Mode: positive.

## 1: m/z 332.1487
84.961 | 0.03 / 105.033 | 0.90 C7H5O+ benzoyl / 106.036 | 0.11 / 107.058 | 0.03 /
107.087 | 0.03 / 125.064 | 0.03 / 145.052 | 0.03 / 149.060 | 1.00 C9H9O2+ (*CCOC(=O)c1ccccc1) /
150.067 | 0.09 / 151.041 | 0.03 / 161.058 | 0.03 / 176.125 | 0.03 /
185.084 | 0.03 / 187.077 | 0.04 / 193.049 | 0.03 / 195.032 | 0.04 /
241.052 | 0.03 / 295.199 | 0.03
What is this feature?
Best structure, with high confidence: Diethylene glycol dibenzoate, O=C(OCCOCCOC(=O)c1ccccc1)c1ccccc1 (C18H18O5, [M+NH4]+). Likely class: Benzene and substituted derivatives. tR 212 s.
Ranked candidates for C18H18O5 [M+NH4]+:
Diethylene glycol dibenzoate, O=C(OCCOCCOC(=O)c1ccccc1)c1ccccc1, p=94%
not listed, p=6%

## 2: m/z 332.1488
105.034 | 0.61 C7H5O+ benzoyl / 106.036 | 0.03 / 134.021 | 0.02 / 135.107 | 0.02 /
137.023 | 0.03 / 149.059 | 1.00 C9H9O2+ (*CCOC(=O)c1ccccc1) / 150.063 | 0.10 / 151.063 | 0.02 /
151.083 | 0.04 / 153.067 | 0.02 / 193.042 | 0.03 / 197.013 | 0.03 /
203.997 | 0.03 / 205.180 | 0.03 / 217.069 | 0.02 / 231.040 | 0.03 /
297.222 | 0.02 / 313.199 | 0.04
Which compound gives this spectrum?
Best structure, with high confidence: Diethylene glycol dibenzoate, O=C(OCCOCCOC(=O)c1ccccc1)c1ccccc1 (C18H18O5, [M+NH4]+). Likely class: Benzene and substituted derivatives. tR 213 s.
Ranked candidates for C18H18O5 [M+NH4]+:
Diethylene glycol dibenzoate, O=C(OCCOCCOC(=O)c1ccccc1)c1ccccc1, p=94%
not listed, p=6%

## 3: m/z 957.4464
107.048 | 0.32 C7H7O+ / 108.051 | 0.03 / 133.062 | 0.07 / 147.081 | 0.06 C10H11O+ /
151.073 | 0.03 / 161.096 | 0.04 / 187.111 | 0.27 C13H15O+ / 188.115 | 0.07 /
281.153 | 1.00 C19H21O2+ / 282.155 | 0.14 / 299.163 | 0.31 C19H23O3+ / 300.165 | 0.04 /
305.149 | 0.03 / 317.172 | 0.33 C19H25O4+ / 318.175 | 0.07 / 347.162 | 0.03 /
498.203 | 0.05 / 501.208 | 0.05 C27H33O9+
Annotation?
The ion is C50H69O18+. tR 239 s.
Ranked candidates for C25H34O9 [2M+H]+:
OCC1OC(OC(CCc2ccc(O)cc2)CC(O)CCc2ccc(O)cc2)C(O)C(O)C1O, p=30%
not listed, p=70%

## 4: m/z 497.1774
105.035 | 0.02 / 149.059 | 0.01 / 157.084 | 0.01 / 233.077 | 0.62 C11H14NaO4+ /
234.083 | 0.05 / 254.103 | 0.02 / 261.110 | 0.04 C13H18NaO4+ / 305.093 | 0.02 /
375.140 | 0.01 / 381.093 | 0.42 C19H18NaO7+ / 382.100 | 0.08 C19H19NaO7+• / 497.176 | 1.00 C25H30NaO9+ (precursor)
Annotation?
Ion C25H30NaO9+, likely [M+Na]+ of C25H30O9; structure open. tR 357 s.

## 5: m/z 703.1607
149.059 | 0.05 C9H9O2+ / 184.075 | 0.03 / 285.063 | 0.06 / 337.104 | 0.02 /
389.045 | 0.34 / 390.048 | 0.06 / 391.044 | 0.09 / 407.055 | 1.00 /
408.058 | 0.17 / 409.054 | 0.25 / 410.053 | 0.02 / 425.067 | 0.03
What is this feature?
Level 4: C28H32FN2O18+. tR 385 s.

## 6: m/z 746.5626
89.060 | 0.30 C4H9O2+ / 97.100 | 0.15 C7H13+ / 127.149 | 0.15 C9H19+ / 133.085 | 1.00 C6H13O3+ /
163.074 | 0.09 C10H11O2+ / 175.102 | 0.10 / 177.113 | 0.44 / 184.071 | 0.17 /
221.137 | 0.19 C10H21O5+ / 227.239 | 0.09 / 247.211 | 0.08 / 365.136 | 0.42 /
403.251 | 0.10 / 403.286 | 0.41 C28H37NO+• / 729.537 | 0.24 C37H77O13+ (NH3 lost) / 743.439 | 0.36 /
744.445 | 0.10 / 746.570 | 0.37
Identity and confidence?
The ion is C37H80NO13+. Likely class: Organooxygen compounds. tR 436 s.

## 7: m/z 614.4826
89.060 | 0.25 C4H9O2+ / 111.119 | 0.09 / 133.086 | 1.00 C6H13O3+ / 135.115 | 0.09 /
177.112 | 0.37 C8H17O4+ / 178.119 | 0.22 / 221.137 | 0.22 C10H21O5+ / 227.240 | 0.10 /
301.138 | 0.10 / 315.289 | 0.16 C19H39O3+ / 317.209 | 0.10 C20H29O3+ / 319.221 | 0.10 /
337.101 | 0.50 / 415.259 | 0.12 / 451.201 | 0.15 / 597.453 | 0.25 C31H65O10+ (NH3 lost) /
598.456 | 0.16 / 614.479 | 0.18
Best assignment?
Ion C31H68NO10+, likely [M+NH4]+ of C31H64O10; structure open. Likely class: Organooxygen compounds. tR 442 s.

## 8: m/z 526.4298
89.060 | 0.38 / 89.080 | 0.06 / 111.122 | 0.06 / 133.085 | 1.00 /
134.090 | 0.07 / 177.112 | 0.46 / 195.121 | 0.20 C8H19O5+ / 221.136 | 0.10 /
227.234 | 0.07 / 239.147 | 0.14 / 283.176 | 0.11 C12H27O7+ / 284.178 | 0.06 /
315.287 | 0.11 / 327.201 | 0.51 C14H31O8+ / 328.201 | 0.08 / 494.309 | 0.08 /
509.406 | 0.28 C27H57O8+ (NH3 lost) / 510.404 | 0.07
Best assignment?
Ion C27H60NO8+, likely [M+NH4]+ of C27H56O8; structure open. Likely class: Organooxygen compounds. tR 452 s.
Ranked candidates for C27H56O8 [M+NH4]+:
CCCCCCCCCCCCCOCCOCCOCCOCCOCCOCCOCCO, p=17%
CCCCCCCCCCCC(C)OCCOCCOCCOCCOCCOCCOCCO (in silico), p=9%
not listed, p=74%

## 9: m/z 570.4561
85.100 | 0.07 C6H13+ / 89.059 | 0.31 C4H9O2+ / 111.117 | 0.05 C8H15+ / 113.132 | 0.04 C8H17+ /
131.070 | 0.05 C6H11O3+ / 133.085 | 1.00 C6H13O3+ / 134.090 | 0.06 / 177.112 | 0.43 C8H17O4+ /
183.209 | 0.09 / 221.138 | 0.10 C10H21O5+ / 227.235 | 0.07 / 271.261 | 0.08 C17H35O2+ /
283.173 | 0.08 / 327.200 | 0.09 C14H31O8+ / 371.226 | 0.15 / 553.428 | 0.17 C29H61O9+ (NH3 lost) /
554.435 | 0.07 / 570.456 | 0.06 C29H64NO9+ (precursor)
Which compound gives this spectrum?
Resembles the [M+NH4]+ spectrum of Polidocanol (CCCCCCCCCCCCOCCOCCOCCOCCOCCOCCOCCOCCOCCO, m/z 600.4681); the precursor differs by -CH2O. 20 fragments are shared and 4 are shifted. Formula C29H60O9, [M+NH4]+. The scaffold is a hypothesis. tR 453 s.

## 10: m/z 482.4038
85.101 | 0.11 C6H13+ / 89.060 | 0.50 / 90.069 | 0.07 / 133.086 | 1.00 /
134.088 | 0.07 / 149.065 | 0.08 / 151.095 | 0.07 / 177.112 | 0.60 /
178.114 | 0.10 / 195.123 | 0.15 C8H19O5+ / 221.136 | 0.06 / 227.239 | 0.08 /
239.150 | 0.14 / 271.260 | 0.09 / 283.173 | 0.69 C12H27O7+ / 284.177 | 0.09 /
450.281 | 0.07 / 465.377 | 0.37 C25H53O7+ (NH3 lost)
Identity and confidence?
Ion C25H56NO7+, likely [M+NH4]+ of C25H52O7; structure open. Likely class: Organooxygen compounds. tR 455 s.
Ranked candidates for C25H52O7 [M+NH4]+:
CCCCCCCCCCCCCOCCOCCOCCOCCOCCOCCO, p=30%
CC(C)CCCCCCCCCCOCCOCCOCCOCCOCCOCCO, p=12%
not listed, p=58%

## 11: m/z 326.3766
184.207 | 0.09 / 186.221 | 0.63 C12H28N+ / 187.224 | 0.10 / 326.376 | 1.00 C22H48N+ (precursor)
What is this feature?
[M]+ of C22H48N: Didecyl-dimethylammonium, CCCCCCCCCC[N+](C)(C)CCCCCCCCCC, or an isomer much like it. Likely class: Organonitrogen compounds. tR 463 s.
Ranked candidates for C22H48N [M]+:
Didecyl-dimethylammonium, CCCCCCCCCC[N+](C)(C)CCCCCCCCCC, p=96%
not listed, p=4%

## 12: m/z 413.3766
93.070 | 0.29 C7H9+ / 105.069 | 0.69 C8H9+ / 109.100 | 0.21 C8H13+ / 121.102 | 0.49 /
131.084 | 0.39 / 133.098 | 0.23 / 135.117 | 0.26 C10H15+ / 145.101 | 0.41 C11H13+ /
149.131 | 0.22 C11H17+ / 157.098 | 0.27 / 159.116 | 1.00 C12H15+ / 161.133 | 0.25 C12H17+ /
173.131 | 0.37 C13H17+ / 185.134 | 0.30 / 213.161 | 0.29 / 215.175 | 0.23 /
255.211 | 0.24 C19H27+ / 395.365 | 0.28 C29H47+ (H2O lost)
What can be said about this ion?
The ion is C29H49O+. tR 469 s.

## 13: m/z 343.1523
95.088 | 0.10 / 105.033 | 1.00 C7H5O+ / 105.069 | 0.06 C8H9+ / 106.033 | 0.06 /
162.101 | 0.05 / 163.079 | 0.21 / 164.081 | 0.08 / 165.080 | 0.08 /
172.086 | 0.06 / 203.108 | 0.07 / 227.057 | 0.08 / 285.166 | 0.10 /
303.127 | 0.06 / 303.179 | 0.18 / 305.212 | 0.27
What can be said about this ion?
Ion C20H23O5+, likely [M+H]+ of C20H22O5; structure open. tR 491 s.
Ranked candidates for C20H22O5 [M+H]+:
Di(propylene glycol) dibenzoate, CC(COCC(C)OC(=O)c1ccccc1)OC(=O)c1ccccc1, p=43%
2-(2-benzoyloxypropoxy)propyl benzoate, CC(COC(=O)c1ccccc1)OCC(C)OC(=O)c1ccccc1, p=8%
not listed, p=49%

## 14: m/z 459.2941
121.101 | 0.08 C9H13+ / 125.023 | 0.10 C6H5O3+ / 127.038 | 0.58 C6H7O3+ / 128.041 | 0.11 /
139.002 | 0.14 / 147.115 | 0.07 C11H15+ / 151.063 | 0.05 / 153.018 | 0.32 C7H5O4+ /
157.012 | 0.09 C6H5O5+ / 171.031 | 0.09 / 177.056 | 0.05 / 181.010 | 0.06 /
199.023 | 1.00 C8H7O6+ / 200.025 | 0.05 / 203.072 | 0.05 / 215.180 | 0.05 /
217.035 | 0.13 / 457.343 | 0.12
Annotation?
Ion C24H43O8+, likely [M+H]+ of C24H42O8; structure open. tR 515 s.
Ranked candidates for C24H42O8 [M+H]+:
tetrabutyl butane-1,2,3,4-tetracarboxylate, CCCCOC(=O)CC(C(=O)OCCCC)C(CC(=O)OCCCC)C(=O)OCCCC, p=8%
tetrakis(2-methylpropyl) butane-1,2,3,4-tetracarboxylate, CC(C)COC(=O)CC(C(=O)OCC(C)C)C(CC(=O)OCC(C)C)C(=O)OCC(C)C, p=4%
not listed, p=88%

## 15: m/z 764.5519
155.103 | 0.08 / 177.112 | 0.13 / 184.073 | 1.00 C5H15NO4P+ / 185.117 | 0.09 C10H17O3+ /
200.133 | 0.07 / 283.274 | 0.07 / 337.102 | 0.20 / 431.313 | 0.07 C27H43O4+ /
566.468 | 0.26 / 584.485 | 0.94 / 585.485 | 0.32 C38H65O4+ / 586.485 | 0.11 /
602.498 | 0.27 / 745.521 | 0.25 / 746.516 | 0.08 / 760.587 | 0.07 /
761.614 | 0.08 / 762.496 | 0.09
What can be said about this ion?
ether phosphatidylcholine; PC O-36:6; C44H78NO7P; [M+H]+. tR 563 s.

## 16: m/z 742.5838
133.061 | 0.07 / 245.223 | 0.10 / 250.252 | 0.10 C17H32N+ / 262.252 | 1.00 C18H32N+ /
263.253 | 0.18 / 264.252 | 0.10 / 300.287 | 0.09 / 309.277 | 0.74 C20H37O2+ /
333.161 | 0.08 / 533.513 | 0.10 / 544.508 | 0.36 C36H66NO2+ / 545.522 | 0.10 /
546.529 | 0.11 / 562.519 | 0.18 C36H68NO3+ / 724.568 | 0.10 C42H78NO8+ (H2O lost) / 739.564 | 0.10 /
739.622 | 0.09 / 740.584 | 0.07
Which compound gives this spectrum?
Ion C42H80NO9+, likely [M+H]+ of C42H79NO9; structure open. Likely class: Sphingolipids. tR 650 s.

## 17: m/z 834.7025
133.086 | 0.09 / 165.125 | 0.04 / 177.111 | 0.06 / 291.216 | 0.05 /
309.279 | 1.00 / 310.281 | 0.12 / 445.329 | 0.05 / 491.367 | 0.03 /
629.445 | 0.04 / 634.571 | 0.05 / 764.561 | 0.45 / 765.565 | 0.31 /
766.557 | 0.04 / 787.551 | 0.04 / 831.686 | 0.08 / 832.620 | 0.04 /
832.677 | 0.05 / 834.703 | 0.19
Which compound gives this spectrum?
Not annotated. tR 661 s.

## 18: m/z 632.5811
89.059 | 0.02 / 283.261 | 1.00 C18H35O2+ / 284.265 | 0.16 / 317.170 | 0.21 /
318.175 | 0.07 / 319.179 | 0.02 / 345.202 | 0.05 / 629.091 | 0.10 /
629.429 | 0.08 / 630.472 | 0.05
Which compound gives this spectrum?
Ion C37H78NO6+, likely [M+NH4]+ of C37H74O6; structure open. Likely class: Fatty Acyls. tR 694 s.
Ranked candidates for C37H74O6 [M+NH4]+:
CCCCCCCCCCCCCCCC(=O)OCCOCCOCCOCCOCCCCCCCCCCCCC, p=50%
not listed, p=50%

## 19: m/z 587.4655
151.114 | 0.07 / 163.151 | 0.05 / 230.997 | 0.06 / 261.150 | 0.12 /
261.221 | 0.06 C18H29O+ / 275.164 | 0.05 C17H23O3+ / 279.241 | 0.05 / 283.261 | 1.00 C18H35O2+ /
284.266 | 0.26 / 301.177 | 0.27 / 303.194 | 0.45 C19H27O3+ / 304.195 | 0.09 /
307.256 | 0.06 / 323.256 | 0.05 C20H35O3+ / 412.370 | 0.05 / 525.279 | 0.05 /
585.442 | 0.14 / 585.484 | 0.10
What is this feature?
The ion is C37H63O5+. tR 698 s.

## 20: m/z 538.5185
147.017 | 0.03 / 158.962 | 0.04 / 224.238 | 0.03 / 226.948 | 0.03 /
236.240 | 0.03 / 239.235 | 0.03 / 252.266 | 0.11 / 253.923 | 0.05 /
255.255 | 0.03 / 256.263 | 0.07 C16H34NO+ / 264.270 | 1.00 / 265.275 | 0.16 /
282.279 | 0.14 C18H36NO+ / 300.211 | 0.04 / 310.309 | 0.03 / 495.556 | 0.03 /
522.550 | 0.03 / 536.298 | 0.04
Which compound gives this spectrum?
Fragments are those of a ceramide. Mass fits Cer 18:1;O2/16:0, C34H67NO3, as [M+H]+. tR 749 s.

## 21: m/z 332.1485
77.038 | 0.05 C6H5+ phenyl / 105.034 | 0.80 C7H5O+ benzoyl / 105.067 | 0.03 / 106.035 | 0.15 /
149.059 | 1.00 C9H9O2+ (*CCOC(=O)c1ccccc1) / 150.057 | 0.06 / 151.063 | 0.04 / 231.122 | 0.03 /
288.105 | 0.03
Best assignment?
Best structure, with high confidence: Diethylene glycol dibenzoate, O=C(OCCOCCOC(=O)c1ccccc1)c1ccccc1 (C18H18O5, [M+NH4]+). Likely class: Benzene and substituted derivatives. tR 782 s.
Ranked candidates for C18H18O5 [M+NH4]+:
Diethylene glycol dibenzoate, O=C(OCCOCCOC(=O)c1ccccc1)c1ccccc1, p=94%
not listed, p=6%

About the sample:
Sample origin: Homo sapiens
Mass spectrometer: maXis
Study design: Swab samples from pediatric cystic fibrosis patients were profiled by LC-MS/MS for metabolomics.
Method: maXis LC-MS/MS
Clinical group: pediatric cystic fibrosis
Data set: Pediatric CF samples
